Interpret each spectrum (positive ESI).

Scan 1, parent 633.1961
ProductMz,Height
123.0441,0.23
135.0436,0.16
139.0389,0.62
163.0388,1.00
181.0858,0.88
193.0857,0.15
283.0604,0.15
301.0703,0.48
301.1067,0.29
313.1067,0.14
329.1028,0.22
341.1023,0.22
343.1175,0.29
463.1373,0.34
Ion C34H33O12+, likely [M+H]+ of C34H32O12; structure open. Retention time: 4.4 min.

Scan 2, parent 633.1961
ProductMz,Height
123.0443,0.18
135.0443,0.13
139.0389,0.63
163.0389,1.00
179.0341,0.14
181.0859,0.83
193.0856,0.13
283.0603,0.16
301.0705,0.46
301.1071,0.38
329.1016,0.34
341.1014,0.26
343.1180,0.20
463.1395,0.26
Ion C34H33O12+, likely [M+H]+ of C34H32O12; structure open. Retention time: 4.5 min.

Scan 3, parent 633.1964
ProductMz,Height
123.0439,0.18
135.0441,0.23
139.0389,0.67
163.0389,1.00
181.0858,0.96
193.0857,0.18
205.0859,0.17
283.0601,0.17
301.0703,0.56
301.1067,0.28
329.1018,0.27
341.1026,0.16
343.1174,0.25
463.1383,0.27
Ion C34H33O12+, likely [M+H]+ of C34H32O12; structure open. Retention time: 4.5 min.

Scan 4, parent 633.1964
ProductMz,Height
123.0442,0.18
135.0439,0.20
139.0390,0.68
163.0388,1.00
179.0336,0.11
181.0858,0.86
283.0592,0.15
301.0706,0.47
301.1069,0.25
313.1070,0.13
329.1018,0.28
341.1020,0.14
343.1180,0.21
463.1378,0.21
Ion C34H33O12+, likely [M+H]+ of C34H32O12; structure open. Retention time: 4.5 min.

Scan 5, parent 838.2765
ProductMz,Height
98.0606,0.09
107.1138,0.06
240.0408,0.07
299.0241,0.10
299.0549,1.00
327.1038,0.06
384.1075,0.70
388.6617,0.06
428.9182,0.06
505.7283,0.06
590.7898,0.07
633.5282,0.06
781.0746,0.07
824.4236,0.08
No annotation. Retention time: 4.5 min.

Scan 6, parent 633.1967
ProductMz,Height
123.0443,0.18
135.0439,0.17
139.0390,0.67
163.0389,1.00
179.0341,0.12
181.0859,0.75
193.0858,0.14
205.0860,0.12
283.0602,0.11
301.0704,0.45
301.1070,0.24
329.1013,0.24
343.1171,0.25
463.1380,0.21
Ion C34H33O12+, likely [M+H]+ of C34H32O12; structure open. Retention time: 4.5 min.

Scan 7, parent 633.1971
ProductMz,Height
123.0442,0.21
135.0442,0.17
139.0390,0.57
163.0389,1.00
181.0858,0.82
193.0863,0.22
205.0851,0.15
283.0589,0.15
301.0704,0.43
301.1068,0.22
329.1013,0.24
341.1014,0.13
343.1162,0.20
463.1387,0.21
Ion C34H33O12+, likely [M+H]+ of C34H32O12; structure open. Retention time: 4.5 min.

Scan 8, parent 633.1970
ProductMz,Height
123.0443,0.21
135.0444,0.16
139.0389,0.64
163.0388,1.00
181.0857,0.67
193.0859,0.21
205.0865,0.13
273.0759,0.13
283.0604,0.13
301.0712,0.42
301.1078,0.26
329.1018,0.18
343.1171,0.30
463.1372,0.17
Ion C34H33O12+, likely [M+H]+ of C34H32O12; structure open. Retention time: 4.6 min.

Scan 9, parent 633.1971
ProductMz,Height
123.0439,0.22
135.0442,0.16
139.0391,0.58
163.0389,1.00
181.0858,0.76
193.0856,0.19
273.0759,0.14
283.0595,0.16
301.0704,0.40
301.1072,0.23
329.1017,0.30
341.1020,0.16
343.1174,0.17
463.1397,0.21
Ion C34H33O12+, likely [M+H]+ of C34H32O12; structure open. Retention time: 4.6 min.

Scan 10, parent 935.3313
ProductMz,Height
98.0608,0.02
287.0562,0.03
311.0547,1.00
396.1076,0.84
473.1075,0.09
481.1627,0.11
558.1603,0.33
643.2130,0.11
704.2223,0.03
Unknown. Retention time: 4.6 min.

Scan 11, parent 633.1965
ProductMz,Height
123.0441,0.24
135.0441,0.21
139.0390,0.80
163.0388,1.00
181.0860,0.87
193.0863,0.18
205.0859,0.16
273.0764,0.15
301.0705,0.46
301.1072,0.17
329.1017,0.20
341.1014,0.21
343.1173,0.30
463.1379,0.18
Ion C34H33O12+, likely [M+H]+ of C34H32O12; structure open. Retention time: 4.6 min.

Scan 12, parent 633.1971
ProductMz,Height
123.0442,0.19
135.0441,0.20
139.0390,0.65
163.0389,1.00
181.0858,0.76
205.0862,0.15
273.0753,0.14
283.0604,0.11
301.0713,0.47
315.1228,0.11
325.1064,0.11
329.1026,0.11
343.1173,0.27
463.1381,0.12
Ion C34H33O12+, likely [M+H]+ of C34H32O12; structure open. Retention time: 4.6 min.

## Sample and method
Organism or sample type: Wisteria frutescens
MS platform: Orbitrap Fusion
Run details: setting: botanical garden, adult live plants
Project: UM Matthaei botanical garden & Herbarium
